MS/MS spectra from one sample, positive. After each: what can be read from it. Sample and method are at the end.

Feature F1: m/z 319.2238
strong (>30%): 319.2234 [precursor] 143.1182 [C7H15N2O+] 115.0756 [C6H11O2+]
medium (5-30%): 159.1019 [C8H15O3+] 97.0650 [C6H9O+] 301.2127 [C15H29N2O4+] 100.1123 [C6H14N+] 239.1758 [C13H23N2O2+] 257.1866 [C13H25N2O3+] 126.0916 [C7H12NO+]
weak (<5%): 169.1339 [C9H17N2O+] 213.1965 [C12H25N2O+] 83.0858 [C6H11+] 98.0966
Result: C15H31N2O5+; most likely C15H30N2O5 as [M+H]+. No structure assigned. Estimated probability 0.73. RT 2.6 min.

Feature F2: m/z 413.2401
strong (>30%): 413.2403 [precursor] 396.2140 [C19H30N3O6+]
medium (5-30%): 352.2240 [C18H30N3O4+] 109.0763 [C6H9N2+] 342.2033 [C16H28N3O5+] 197.1401 [C9H17N4O+] 126.1028 [C6H12N3+] 180.1135 [C9H14N3O+] 241.1298 [C10H17N4O3+] 369.2495 [C18H33N4O4+] 281.1865 [C15H25N2O3+]
weak (<5%): 168.1133 [C8H14N3O+] 268.1791 [C14H24N2O3+•] 170.0928 [C7H12N3O2+]
Result: C19H33N4O6+; most likely C19H32N4O6 as [M+H]+. No structure assigned. Class: Peptidomimetics. Estimated probability 0.75. RT 1.1 min.

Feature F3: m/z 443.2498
strong (>30%): 83.0494 [C5H7O+] 99.0442 [C5H7O2+] 117.0547 [C5H9O3+] 131.0704 [C6H11O3+] 113.0598 [C6H9O2+] 127.0755 [C7H11O2+]
medium (5-30%): 89.0599 [C4H9O2+] 87.0443 [C4H7O2+] 141.0913 [C8H13O2+] 161.0807 [C7H13O4+] 101.0598 [C5H9O2+] 157.0866 [C8H13O3+] 133.0863 [C6H13O3+]
weak (<5%): 109.0653 [C7H9O+]
Result: Ion formula probably C19H39O11+. Estimated probability 0.59. RT 2.7 min.
Ranked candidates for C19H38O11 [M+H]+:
  O=C(O)CCOCCOCCOCCOCCOCCOCCOCCOCCO 0.11
  something else 0.89

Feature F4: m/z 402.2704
strong (>30%): 89.0599 [C4H9O2+] 133.0861 [C6H13O3+]
medium (5-30%): 177.1124 [C8H17O4+] 385.2438 [C17H37O9+] 87.0443 [C4H7O2+]
weak (<5%): 191.1276 131.0706 195.1215 331.1154 316.0903 235.1553 239.1496 283.1767 147.1020
Result: C17H40NO9+; most likely C17H36O9 as [M+NH4]+. No structure assigned. Estimated probability 0.98. RT 2.7 min.
Ranked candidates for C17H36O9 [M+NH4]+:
  COCCOCCOCCOCCOCCOCCOCCOCCO 0.23
  OCCOCCOCCOCCCOCCOCCOCCOCCO (in silico) 0.06
  OCCOCCOCCCOCCOCCOCCOCCOCCO (in silico) 0.03
  something else 0.68

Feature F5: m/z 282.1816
strong (>30%): 250.1555 [C13H20N3O2+] 114.0664 [C4H8N3O+]
medium (5-30%): 282.1816 [precursor] 222.1605 [C12H20N3O+] 151.0743 [C7H9N3O+•] 123.0793 95.0857 [C7H11+] 109.1014 [C8H13+]
weak (<5%): 169.1223 137.0965 128.0820 93.0700 119.0859 94.0526
Result: Ion formula probably C14H24N3O3+. Estimated probability 0.66. RT 3.3 min.

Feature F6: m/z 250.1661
strong (>30%): 204.1598 [C10H22NO3+] 100.1123 [C6H14N+] 250.1659 [precursor]
medium (5-30%): 158.1180 [C8H16NO2+] 104.0708 [C4H10NO2+] 232.1337 130.1230 [C7H16NO+] 112.1123 [C7H14N+] 146.1178 [C7H16NO2+] 88.0396 [C3H6NO2+] 184.1336 [C10H18NO2+] 190.1228 232.1554 [C11H22NO4+]
weak (<5%): 138.1279 [C9H16N+]
Result: C11H24NO5+; most likely C11H23NO5 as [M+H]+. No structure assigned. Estimated probability 0.99. RT 0.6 min.
Ranked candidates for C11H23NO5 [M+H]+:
  CCCCCC(NCC(O)C(O)CO)C(=O)O (in silico) 0.09
  CCCCCC(NC(CO)(CO)CO)C(=O)O (in silico) 0.03
  something else 0.88

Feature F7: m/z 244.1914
strong (>30%): 116.0709 [C5H10NO2+]
medium (5-30%): 143.1068 [C8H15O2+] 100.0759 [C5H10NO+] 198.0549 95.0857 [C7H11+] 101.0598 [C5H9O2+]
weak (<5%): 111.0441 [C6H7O2+] 90.0552 [C3H8NO2+] 109.1014 [C8H13+] 137.0962 128.0712 208.1414 170.0610 133.1016
Result: C13H26NO3+; most likely C13H25NO3 as [M+H]+. No structure assigned. Estimated probability 0.74. RT 3.4 min.
Ranked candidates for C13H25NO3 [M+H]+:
  Val-C8:0, CCCCCCCC(=O)NC(C(=O)O)C(C)C 0.06
  Ala-C10:0, CCCCCCCCCC(=O)NC(C)C(=O)O 0.04
  something else 0.90

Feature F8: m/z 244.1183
strong (>30%): 244.1178 [precursor]
medium (5-30%): 226.1079 [C11H16NO4+] 140.0708 [C7H10NO2+] 122.0603 [C7H8NO+] 80.0498 [C5H6N+] 226.1418 94.0654 [C6H8N+]
weak (<5%): 184.0976 [C9H14NO3+] 157.0474 203.0226 116.0706 [C5H10NO2+] 82.0653 [C5H8N+] 114.0659 198.1125 [C10H16NO3+]
Result: Composition C11H18NO5+; not identified further. Estimated probability 0.98. RT 0.7 min.

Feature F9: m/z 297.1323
strong (>30%): 133.0651 [C9H9O+] 279.1234 [C15H19O5+] 233.1178 [C14H17O3+] 107.0494 [C7H7O+] 159.1173 [C12H15+]
medium (5-30%): 149.0964 [C10H13O+] 205.1228 [C13H17O2+] 187.1121 [C13H15O+] 105.0701 [C8H9+] 297.1339 [precursor] 215.1074 [C14H15O2+] 169.1016 [C13H13+] 111.0807 [C7H11O+] 191.1069 [C12H15O2+]
Result: C15H21O6+; most likely C15H20O6 as [M+H]+. No structure assigned. Estimated probability 0.71. RT 3.7 min.

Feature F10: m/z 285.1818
strong (>30%): 180.1387 [C11H18NO+] 118.0501 [C4H8NO3+] 137.1328 [C10H17+]
medium (5-30%): 81.0702 [C6H9+] 95.0857 [C7H11+] 88.0396 [C3H6NO2+] 242.1756 [C13H24NO3+] 123.1170 [C9H15+] 106.0501 [C3H8NO3+] 285.1819 [precursor] 135.1171 [C10H15+] 152.1437 [C10H18N+]
weak (<5%): 223.1444 107.0857
Result: Composition C14H25N2O4+; not identified further. Estimated probability 0.99. RT 3.6 min.

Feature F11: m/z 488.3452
strong (>30%): 89.0600 [C4H9O2+] 133.0862 [C6H13O3+]
medium (5-30%): 103.0756 [C5H11O2+] 147.1018 [C7H15O3+] 87.0443 [C4H7O2+] 101.0601 [C5H9O2+] 191.1280 [C9H19O4+]
weak (<5%): 177.1125 [C8H17O4+] 471.3168 117.0911 85.0651 205.1440 103.0392 161.1179
Result: C22H50NO10+; most likely C22H46O10 as [M+NH4]+. No structure assigned. Class: Organooxygen compounds. Estimated probability 0.96. RT 3.4 min.
Ranked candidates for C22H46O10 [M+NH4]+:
  CCCOCCOCCOCCOCCOCCOCCOCCOCCOCCOC 0.28
  COCCOCCOCCOCCOCCOCCOCCOCCOCCOC(C)C 0.11
  something else 0.61

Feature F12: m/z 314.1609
strong (>30%): 279.1234 [C15H19O5+] 233.1179 [C14H17O3+] 297.1340 [C15H21O6+]
medium (5-30%): 159.1170 [C12H15+] 251.1283 [C14H19O4+] 141.0912 [C8H13O2+] 205.1229 [C13H17O2+] 149.0963 [C10H13O+] 187.1122 [C13H15O+]
weak (<5%): 97.1015 [C7H13+] 125.0965 126.0995 153.0915 [C9H13O2+] 159.0814
Result: C15H24NO6+; most likely C15H20O6 as [M+NH4]+. No structure assigned. Estimated probability 0.95. RT 3.6 min.

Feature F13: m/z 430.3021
strong (>30%): 89.0599 [C4H9O2+] 133.0860 [C6H13O3+]
medium (5-30%): 103.0755 [C5H11O2+] 147.1017 [C7H15O3+] 413.2750 [C19H41O9+] 87.0443 [C4H7O2+] 177.1123 [C8H17O4+] 191.1280 [C9H19O4+] 101.0599 [C5H9O2+]
weak (<5%): 216.1243 205.1434 131.0703 161.1172 235.1539
Result: C19H44NO9+; most likely C19H40O9 as [M+NH4]+. No structure assigned. Class: Organooxygen compounds. Estimated probability 0.98. RT 3.1 min.

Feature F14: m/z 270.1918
strong (>30%): 103.0756 [C5H11O2+] 253.1649 [C11H25O6+] 89.0600 [C4H9O2+] 154.1229 [C9H16NO+] 133.0863 [C6H13O3+]
medium (5-30%): 147.1023 [C7H15O3+] 149.0605 252.1229 99.0444 [C5H7O2+] 114.0663 252.1574 125.0593 [C7H9O2+] 210.1196 98.0786
Result: Composition C11H28NO6+; not identified further. Estimated probability 1.00. RT 2.1 min.

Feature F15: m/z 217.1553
strong (>30%): 217.1551 [precursor] 142.1229 [C8H16NO+] 85.0399 [C3H5N2O+] 114.1279 [C7H16N+]
medium (5-30%): 157.1225 [C9H17O2+] 87.0555 [C3H7N2O+] 99.0806 [C6H11O+] 125.0963 107.0857 [C8H11+] 124.1123 [C8H14N+] 168.1022 [C9H14NO2+] 79.0545 [C6H7+] 103.0503 [C3H7N2O2+] 185.1287 [C9H17N2O2+]
Result: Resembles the [M+NH4]+ spectrum of prima-1 (O=C1C2CCN(CC2)C1(CO)CO, m/z 203.1390); the precursor differs by +CH2. Ion C10H21N2O3+, neutral C10H17NO3. The formula is firmer than the structure. RT 2.9 min.

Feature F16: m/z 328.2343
strong (>30%): 89.0599 [C4H9O2+] 133.0861 [C6H13O3+]
medium (5-30%): 103.0756 [C5H11O2+] 147.1017 [C7H15O3+] 311.2074 [C14H31O7+] 211.0757 195.1229 [C8H19O5+] 191.1278
weak (<5%): 87.0444 [C4H7O2+] 177.1124 101.0599 269.1180 209.1385 205.1439
Result: C14H34NO7+; most likely C14H30O7 as [M+NH4]+. No structure assigned. Class: Organooxygen compounds. Estimated probability 0.99. RT 2.6 min.
Ranked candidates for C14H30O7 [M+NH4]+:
  OCCCOCCOCCOCCOCCOCCCO 0.10
  OCCCOCCCOCCOCCOCCOCCO (in silico) 0.05
  CC(O)COC(C)COCCOCCOCCOCCO (in silico) 0.04
  something else 0.81

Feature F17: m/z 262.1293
strong (>30%): 216.1236 [C10H18NO4+] 244.1184 [C11H18NO5+] 262.1287 [precursor] 198.1128 [C10H16NO3+]
medium (5-30%): 84.0811 [C5H10N+] 118.0865 [C5H12NO2+] 130.0865 [C6H12NO2+] 97.0286 [C5H5O2+] 85.0287 [C4H5O2+] 127.0392 [C6H7O3+] 143.0580 102.0916 [C5H12NO+] 196.0972 [C10H14NO3+] 161.0687
Result: Composition C11H20NO6+; not identified further. Class: Carboxylic acids and derivatives. Estimated probability 1.00. RT 0.4 min.

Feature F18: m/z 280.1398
strong (>30%): 262.1292 [C11H20NO6+] 216.1237 [C10H18NO4+] 244.1185 [C11H18NO5+]
medium (5-30%): 118.0865 [C5H12NO2+] 198.1129 [C10H16NO3+] 130.0866 234.1341 [C10H20NO5+] 84.0811 280.1400 [precursor] 127.0393 [C6H7O3+] 97.0286 [C5H5O2+] 196.0972 [C10H14NO3+] 102.0915 85.0287 [C4H5O2+]
Result: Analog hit: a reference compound | CC(C)CC(NC(C=O)C(O)C(O)C(O)CO)C(=O)O | [M+H]+ | delta -14.0157 | -CH2. That gives C11H21NO7 ([M+H]+). The scaffold is a hypothesis. RT 0.4 min.

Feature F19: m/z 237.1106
strong (>30%): 237.1106 [precursor]
medium (5-30%): 109.0650 [C7H9O+] 133.1014 [C10H13+] 219.1387 81.0702 [C6H9+] 149.0966 [C10H13O+] 131.0858 [C10H11+] 93.0701 [C7H9+] 107.0858 [C8H11+] 95.0493 [C6H7O+] 151.0758 [C9H11O2+] 173.1327 145.1016 [C11H13+] 105.0702 [C8H9+]
Result: Composition C11H18NaO4+; not identified further. This ion alone may not settle the call. Estimated probability 0.91. RT 3.6 min.

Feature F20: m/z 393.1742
strong (>30%): 393.1740 [precursor]
medium (5-30%): 287.1472 [C12H24NaO6+] 243.1210 [C10H20NaO5+] 331.1734 [C14H28NaO7+]
weak (<5%): 199.0946 [C8H16NaO4+] 349.1480 [C13H26NaO9+] 217.1049 [C8H18NaO5+] 173.0794 [C6H14NaO4+] 215.0892 [C8H16NaO5+] 375.1641 [C15H28NaO9+] 257.1001 [C10H18NaO6+] 231.0654 335.1702 [C15H27O8+] 171.0628 [C6H12NaO4+]
Result: C15H30NaO10+; most likely C15H30O10 as [M+Na]+. No structure assigned. Estimated probability 0.98. RT 2.0 min.
Ranked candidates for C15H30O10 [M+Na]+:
  O=C(O)OCCOCCOCCOCCOCCOCCOCCO 0.11
  O=C(O)C(O)COCCOCCOCCOCCOCCOCCO (in silico) 0.07
  something else 0.82

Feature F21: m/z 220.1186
strong (>30%): 96.0810 [C6H10N+] 114.0916 [C6H12NO+]
medium (5-30%): 184.0972 [C9H14NO3+] 202.1073 [C9H16NO4+] 140.0709 [C7H10NO2+] 158.0812 [C7H12NO3+] 202.1240
weak (<5%): 112.0757 [C6H10NO+] 197.0119 167.0716 97.0647 139.0756 138.0923 174.1277
Result: C9H18NO5+; most likely C9H17NO5 as [M+H]+. No structure assigned. Estimated probability 0.95. RT 1.9 min.

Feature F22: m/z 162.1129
strong (>30%): 162.1128 [precursor]
medium (5-30%): 103.0392 [C4H7O3+] 102.0916 [C5H12NO+] 85.0287 [C4H5O2+]
weak (<5%): 116.1072 [C6H14NO+] 120.0811 102.0553 [C4H8NO2+] 144.0659 84.0447 [C4H6NO+] 97.0287 144.0811 98.0603 [C5H8NO+] 88.0761 [C4H10NO+] 86.0966 [C5H12N+]
Result: Composition C7H16NO3+; not identified further. Estimated probability 1.00. RT 0.4 min.

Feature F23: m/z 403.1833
strong (>30%): 241.1302 [C10H17N4O3+] 319.1409 331.1409 196.0722 [C8H10N3O3+] 349.1512 [C16H21N4O5+] 109.0763 [C6H9N2+] 170.0928 [C7H12N3O2+]
medium (5-30%): 224.1035 [C10H14N3O3+] 124.0872 [C6H10N3+] 150.0552 [C8H8NO2+] 162.0551 [C9H8NO2+] 385.1728 [C16H25N4O7+] 403.1830 [precursor] 126.1027 [C6H12N3+]
Result: C16H27N4O8+; most likely C16H26N4O8 as [M+H]+. No structure assigned. Estimated probability 0.97. RT 0.4 min.
Ranked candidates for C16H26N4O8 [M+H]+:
  Cn1cncc1CC(NC(=O)CCNCC(=O)C(O)C(O)C(O)CO)C(=O)O (in silico) 0.23
  something else 0.77

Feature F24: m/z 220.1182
strong (>30%): 90.0552 [C3H8NO2+] 130.1229 202.1075 [C9H16NO4+] 220.1181 [precursor]
medium (5-30%): 184.0972 [C9H14NO3+] 174.1492 116.0345 [C4H6NO3+] 124.0760 [C7H10NO+] 98.0239 [C4H4NO2+] 85.0651 [C5H9O+] 142.0866 [C7H12NO2+] 103.0756 [C5H11O2+]
weak (<5%): 95.0605 95.0494 [C6H7O+]
Result: Formula C9H17NO5, ion [M+H]+. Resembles pantothenic acid (C(=O)(O)CCNC(=O)C(O)C(C)(C)CO) but not peak for peak; possibly an isomer. RT 0.6 min.

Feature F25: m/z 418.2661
strong (>30%): 89.0600 [C4H9O2+] 83.0495 [C5H7O+] 401.2386 [C17H37O10+] 127.0757 [C7H11O2+] 133.0862 [C6H13O3+]
medium (5-30%): 87.0444 [C4H7O2+] 101.0601 [C5H9O2+] 171.1014 [C9H15O3+] 177.1130 [C8H17O4+] 115.0754 [C6H11O2+] 195.1235 [C8H19O5+] 109.0653 [C7H9O+] 145.0862 [C7H13O3+] 383.2279 [C17H35O9+]
Result: C17H40NO10+; most likely C17H36O10 as [M+NH4]+. No structure assigned. Estimated probability 0.97. RT 2.3 min.

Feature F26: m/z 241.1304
strong (>30%): 241.1303 [precursor] 109.0763 [C6H9N2+] 170.0928 [C7H12N3O2+ from *NC(Cc1cncn1C)C(=O)O] 126.1029 [C6H12N3+]
medium (5-30%): 153.0662 [C7H9N2O2+ from *C(Cc1cncn1C)C(=O)O] 224.1037 [C10H14N3O3+] 124.0872 [C6H10N3+] 168.1136 [C8H14N3O+] 197.1401 [C9H17N4O+] 180.1134 [C9H14N3O+] 96.0684 150.1029 [C8H12N3+] 95.0606 [C5H7N2+ from *Cc1cncn1C] 212.1035 [C9H14N3O3+]
Result: C10H16N4O3, seen as [M+H]+. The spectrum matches Anserine, Cn1cncc1CC(NC(=O)CCN)C(=O)O (MSI level 2). May be an in-source fragment of F23. RT 0.3 min.

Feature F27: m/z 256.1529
strong (>30%): 256.1541 [precursor] 198.1128 [C10H16NO3+]
medium (5-30%): 94.0654 [C6H8N+] 114.0665 238.1536
weak (<5%): 210.1244 [C12H18O3+•] 192.1499 152.1068 [C9H14NO+] 220.1433 95.0489 [C6H7O+] 97.0646 134.0965 182.0805 192.1133
Result: Composition C13H22NO4+; not identified further. Estimated probability 0.99. RT 1.2 min.

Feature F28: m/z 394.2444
strong (>30%): 113.0599 [C6H9O2+] 144.0658 [C6H10NO3+]
medium (5-30%): 99.0807 [C6H11O+] 202.1077 [C9H16NO4+] 85.0651 [C5H9O+] 376.2338 [C18H34NO7+] 81.0702 [C6H9+]
weak (<5%): 102.0552 [C4H8NO2+] 143.1069 [C8H15O2+] 394.2467 [precursor] 162.0765 [C6H12NO4+] 157.1225 366.2499 98.0602
Result: Ion formula probably C18H36NO8+. This ion alone may not settle the call. Estimated probability 0.56. RT 3.2 min.

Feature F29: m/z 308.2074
strong (>30%): 308.2092 [precursor] 134.0814 [C5H12NO3+] 99.0807 [C6H11O+] 217.1442 [C11H21O4+]
medium (5-30%): 116.0708 [C5H10NO2+] 81.0703 [C6H9+] 101.0597 [C5H9O2+] 117.0916 [C6H13O2+] 157.1236 [C9H17O2+]
weak (<5%): 83.0860 [C6H11+] 87.0445 [C4H7O2+] 193.1442 [C9H21O4+] 159.1018 85.0651
Result: Ion formula probably C14H30NO6+. Estimated probability 0.64. RT 1.5 min.

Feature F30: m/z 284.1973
strong (>30%): 252.1713 [C13H22N3O2+] 114.0664 [C4H8N3O+] 284.1975 [precursor] 206.1655 [C12H20N3+]
medium (5-30%): 234.1606 [C13H20N3O+] 146.0928 [C5H12N3O2+] 168.0771 [C7H10N3O2+] 139.1118 [C9H15O+] 224.1765 [C12H22N3O+] 150.0663 [C7H8N3O+] 104.0707 [C4H10NO2+] 122.0715 [C6H8N3+]
weak (<5%): 196.1335 [C11H18NO2+] 86.0966 [C5H12N+]
Result: C14H26N3O3+; most likely C14H25N3O3 as [M+H]+. No structure assigned. Estimated probability 0.95. RT 3.3 min.

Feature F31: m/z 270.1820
strong (>30%): 270.1818 [precursor] 252.1712 [C13H22N3O2+] 206.1656 [C12H20N3+] 114.0664 [C4H8N3O+] 238.1555 [C12H20N3O2+] 234.1606 [C13H20N3O+]
medium (5-30%): 168.0772 [C7H10N3O2+] 224.1763 [C12H22N3O+] 150.0663 139.1121 [C9H15O+]
weak (<5%): 181.1339 [C10H17N2O+] 192.1497 [C11H18N3+] 220.1449 [C12H18N3O+] 122.0714 [C6H8N3+]
Result: C13H24N3O3+; most likely C13H23N3O3 as [M+H]+. No structure assigned. Estimated probability 0.95. RT 2.5 min.

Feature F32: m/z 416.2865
strong (>30%): 89.0599 [C4H9O2+] 133.0861 [C6H13O3+]
medium (5-30%): 177.1125 [C8H17O4+] 103.0756 [C5H11O2+] 147.1018 [C7H15O3+] 87.0443 [C4H7O2+] 399.2594 [C18H39O9+] 191.1283 [C9H19O4+]
weak (<5%): 143.1178 185.1289 101.0600 131.0707 107.0708 145.1340
Result: C18H42NO9+; most likely C18H38O9 as [M+NH4]+. No structure assigned. Class: Organooxygen compounds. Estimated probability 0.98. RT 2.9 min.
Ranked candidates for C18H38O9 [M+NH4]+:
  CC(O)COC(C)COCCOCCOCCOCCOCCOCCO (in silico) 0.13
  COCCOCCOCCOCCOCCOCCOCCOCCCO 0.05
  COCCOCCOCCOCCOCCOCCOCCOCCOC 0.05
  CC(CO)OCC(C)OCCOCCOCCOCCOCCOCCO (in silico) 0.03
  something else 0.74

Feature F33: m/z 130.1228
strong (>30%): 95.0857 [C7H11+] 130.1229 [precursor]
medium (5-30%): 84.0447 97.0078 112.1123 [C7H14N+] 113.0962 [C7H13O+] 93.0700 88.9528 84.0810 [C5H10N+]
weak (<5%): 113.0793 87.1000 112.0758 86.0968 120.0239
Result: Composition C7H16NO+; not identified further. Estimated probability 1.00. RT 1.2 min.

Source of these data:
Study organism: Homo sapiens
MS platform: Q Exactive
Setting: house
Material: surface swab
Extract: ethanol
Study: Homechem LCMS data
